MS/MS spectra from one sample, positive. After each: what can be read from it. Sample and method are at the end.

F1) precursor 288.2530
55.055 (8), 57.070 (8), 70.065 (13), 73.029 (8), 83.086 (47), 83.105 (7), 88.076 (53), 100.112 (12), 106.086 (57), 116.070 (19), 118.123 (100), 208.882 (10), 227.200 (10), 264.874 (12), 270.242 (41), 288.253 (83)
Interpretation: Likely formula C16H33NO3 ([M+H]+, ion C16H34NO3+). (p = 0.72). RT = 2.3 min.
Peaks:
288.253 = C16H34NO3+ (precursor)
270.242 = C16H32NO2+
227.200 = C14H27O2+
118.123 = C6H16NO+
116.070 = C5H10NO2+
106.086 = C4H12NO2+
100.112 = C6H14N+
88.076 = C4H10NO+
83.086 = C6H11+
73.029 = C3H5O2+
70.065 = C4H8N+
57.070 = C4H9+
55.055 = C4H7+

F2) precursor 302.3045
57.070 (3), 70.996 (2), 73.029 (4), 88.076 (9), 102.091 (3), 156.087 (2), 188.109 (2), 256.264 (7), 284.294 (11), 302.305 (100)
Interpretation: Ion formula C18H40NO2+; adduct and structure open. Class: Fatty Acyls. (p = 1.00). RT = 2.3 min.
Peaks:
302.305 = C18H40NO2+ (precursor)
284.294 = C18H38NO+
73.029 = C3H5O2+
57.070 = C4H9+

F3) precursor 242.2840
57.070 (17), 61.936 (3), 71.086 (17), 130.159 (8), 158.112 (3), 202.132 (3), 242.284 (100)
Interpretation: Ion formula C16H36N+; adduct and structure open. (p = 1.00). RT = 2.4 min.
Peaks:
242.284 = C16H36N+ (precursor)
130.159 = C8H20N+
71.086 = C5H11+
57.070 = C4H9+

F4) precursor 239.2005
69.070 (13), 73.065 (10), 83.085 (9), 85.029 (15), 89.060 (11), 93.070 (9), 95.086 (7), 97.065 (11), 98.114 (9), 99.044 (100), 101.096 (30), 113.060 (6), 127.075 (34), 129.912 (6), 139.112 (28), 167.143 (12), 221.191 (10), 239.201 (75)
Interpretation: Ion formula C15H27O2+; adduct and structure open. (p = 1.00). RT = 2.6 min.
Peaks:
239.201 = C15H27O2+ (precursor)
221.191 = C15H25O+
167.143 = C11H19O+
139.112 = C9H15O+
127.075 = C7H11O2+
113.060 = C6H9O2+
101.096 = C6H13O+
99.044 = C5H7O2+
97.065 = C6H9O+
95.086 = C7H11+
93.070 = C7H9+
85.029 = C4H5O2+
83.085 = C6H11+
73.065 = C4H9O+
69.070 = C5H9+

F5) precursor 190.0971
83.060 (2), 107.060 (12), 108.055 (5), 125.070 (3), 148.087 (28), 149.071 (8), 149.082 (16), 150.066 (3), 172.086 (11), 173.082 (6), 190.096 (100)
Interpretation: Ion formula C10H12N3O+; adduct and structure open. (p = 1.00). RT = 5.8 min.
Peaks:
190.096 = C10H12N3O+ (precursor)
172.086 = C10H10N3+
150.066 = C7H8N3O+
149.071 = C8H9N2O+
148.087 = C8H10N3+
125.070 = C6H9N2O+
108.055 = C5H6N3+
107.060 = C6H7N2+
83.060 = C4H7N2+

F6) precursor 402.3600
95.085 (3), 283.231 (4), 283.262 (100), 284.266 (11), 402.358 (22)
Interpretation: No annotation. RT = 5.8 min

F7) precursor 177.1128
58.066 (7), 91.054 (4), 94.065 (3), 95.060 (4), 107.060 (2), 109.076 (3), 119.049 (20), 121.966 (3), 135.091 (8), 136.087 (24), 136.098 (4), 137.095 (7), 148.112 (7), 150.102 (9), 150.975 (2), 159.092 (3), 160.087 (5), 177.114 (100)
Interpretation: Ion formula C9H13N4+; adduct and structure open. (p = 0.93). RT = 5.8 min.
Peaks:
177.114 = C9H13N4+ (precursor)
160.087 = C9H10N3+
150.102 = C8H12N3+
137.095 = C7H11N3+•
136.087 = C7H10N3+
135.091 = C8H11N2+
109.076 = C6H9N2+
107.060 = C6H7N2+
95.060 = C5H7N2+
94.065 = C6H8N+
91.054 = C7H7+
58.066 = C3H8N+

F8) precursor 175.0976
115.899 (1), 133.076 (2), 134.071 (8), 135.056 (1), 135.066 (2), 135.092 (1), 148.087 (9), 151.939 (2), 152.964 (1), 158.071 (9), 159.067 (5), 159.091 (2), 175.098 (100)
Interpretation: Ion formula probably C9H11N4+. (p = 0.70). RT = 5.9 min.
Peaks:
175.098 = C9H11N4+ (precursor)
159.067 = C8H7N4+
158.071 = C9H8N3+
148.087 = C8H10N3+
135.092 = C8H11N2+
135.066 = C6H7N4+
134.071 = C7H8N3+
133.076 = C8H9N2+

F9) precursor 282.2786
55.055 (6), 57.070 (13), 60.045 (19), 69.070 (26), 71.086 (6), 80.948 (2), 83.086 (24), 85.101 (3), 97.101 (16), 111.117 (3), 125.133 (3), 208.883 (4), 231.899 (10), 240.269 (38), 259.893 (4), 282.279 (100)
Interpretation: Ion formula C18H36NO+; adduct and structure open. (p = 1.00). RT = 5.9 min.
Ranked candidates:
N-[(E)-hexadec-2-enyl]acetamide, CCCCCCCCCCCCCC=CCNC(C)=O as [M+H]+ (0.27)
N-[(2S,3R)-3-hydroxyhexadecan-2-yl]acetamide, CCCCCCCCCCCCCC(O)C(C)NC(C)=O as [M+H-H2O]+ (0.08)
not listed (0.65)
Peaks:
282.279 = C18H36NO+ (precursor)
240.269 = C16H34N+
125.133 = C9H17+
111.117 = C8H15+
97.101 = C7H13+
85.101 = C6H13+
83.086 = C6H11+
71.086 = C5H11+
69.070 = C5H9+
60.045 = C2H6NO+
57.070 = C4H9+
55.055 = C4H7+

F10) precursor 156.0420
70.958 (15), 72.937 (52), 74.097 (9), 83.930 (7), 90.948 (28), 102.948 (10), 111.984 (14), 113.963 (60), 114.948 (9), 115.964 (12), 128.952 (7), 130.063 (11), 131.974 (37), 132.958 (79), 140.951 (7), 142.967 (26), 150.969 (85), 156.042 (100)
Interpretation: No confident match or formula. RT = 7.0 min

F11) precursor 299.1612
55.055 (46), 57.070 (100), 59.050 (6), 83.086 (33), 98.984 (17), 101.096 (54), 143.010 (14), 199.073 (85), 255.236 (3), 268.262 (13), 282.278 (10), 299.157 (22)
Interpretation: Neutral formula C12H27O6P ([M+H]+); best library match Bis(2-butoxyethyl) hydrogen phosphate, SMILES CCCCOCCOP(=O)(O)OCCOCCCC. Stereochemistry is not determined. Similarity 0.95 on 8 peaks. RT = 10.6 min.
Peaks:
199.073 = C6H16O5P+ from *OP(=O)(O)OCCOCCCC
143.010 = C2H8O5P+
101.096 = C6H13O+ from *CCOCCCC
98.984 = H4O4P+
83.086 = C6H11+
59.050 = C3H7O+
57.070 = C4H9+ from *CCCC
55.055 = C4H7+

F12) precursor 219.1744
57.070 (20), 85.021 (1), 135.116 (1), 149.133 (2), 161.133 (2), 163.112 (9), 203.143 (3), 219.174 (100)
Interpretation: Likely formula C15H22O ([M+H]+, ion C15H23O+). (p = 0.93). RT = 10.6 min.
Ranked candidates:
3,5-Di-tert-butylbenzaldehyde, CC(C)(C)c1cc(C=O)cc(C(C)(C)C)c1 as [M+H]+ (0.35)
3,5-Di-tert-butyl-4-hydroxybenzyl alcohol, CC(C)(C)c1cc(CO)cc(C(C)(C)C)c1O as [M+H-H2O]+ (0.08)
not listed (0.57)
Peaks:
219.174 = C15H23O+ (precursor)
203.143 = C14H19O+
163.112 = C11H15O+
161.133 = C12H17+
149.133 = C11H17+
135.116 = C10H15+
57.070 = C4H9+

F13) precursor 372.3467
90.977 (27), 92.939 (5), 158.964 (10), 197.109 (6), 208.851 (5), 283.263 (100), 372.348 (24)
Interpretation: Ion formula C22H46NO3+; adduct and structure open. (p = 0.92). RT = 13.9 min.
Peaks:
372.348 = C22H46NO3+ (precursor)
283.263 = C18H35O2+

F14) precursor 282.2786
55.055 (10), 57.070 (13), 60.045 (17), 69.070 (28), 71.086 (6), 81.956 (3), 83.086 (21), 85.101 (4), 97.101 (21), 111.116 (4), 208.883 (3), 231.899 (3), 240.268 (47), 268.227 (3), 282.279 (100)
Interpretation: Ion formula C18H36NO+; adduct and structure open. (p = 1.00). RT = 13.9 min.
Peaks:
282.279 = C18H36NO+ (precursor)
240.268 = C16H34N+
111.116 = C8H15+
97.101 = C7H13+
85.101 = C6H13+
83.086 = C6H11+
71.086 = C5H11+
69.070 = C5H9+
60.045 = C2H6NO+
57.070 = C4H9+
55.055 = C4H7+

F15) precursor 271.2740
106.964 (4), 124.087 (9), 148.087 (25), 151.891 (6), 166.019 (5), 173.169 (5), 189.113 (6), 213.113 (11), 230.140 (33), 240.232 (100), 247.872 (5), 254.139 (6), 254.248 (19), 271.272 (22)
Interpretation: Likely formula C16H34N2O ([M+H]+, ion C16H35N2O+). (p = 0.96). RT = 13.9 min.
Ranked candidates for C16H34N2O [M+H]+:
N-(3-aminopropyl)-N-methyldodecanamide, CCCCCCCCCCCC(=O)N(C)CCCN (0.12)
not listed (0.88)
Peaks:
271.272 = C16H35N2O+ (precursor)
254.248 = C16H32NO+
240.232 = C15H30NO+

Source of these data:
MS platform: Q Exactive
Method: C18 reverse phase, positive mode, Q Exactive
Run type: blank
Title: ONR Primary - Stool
MassIVE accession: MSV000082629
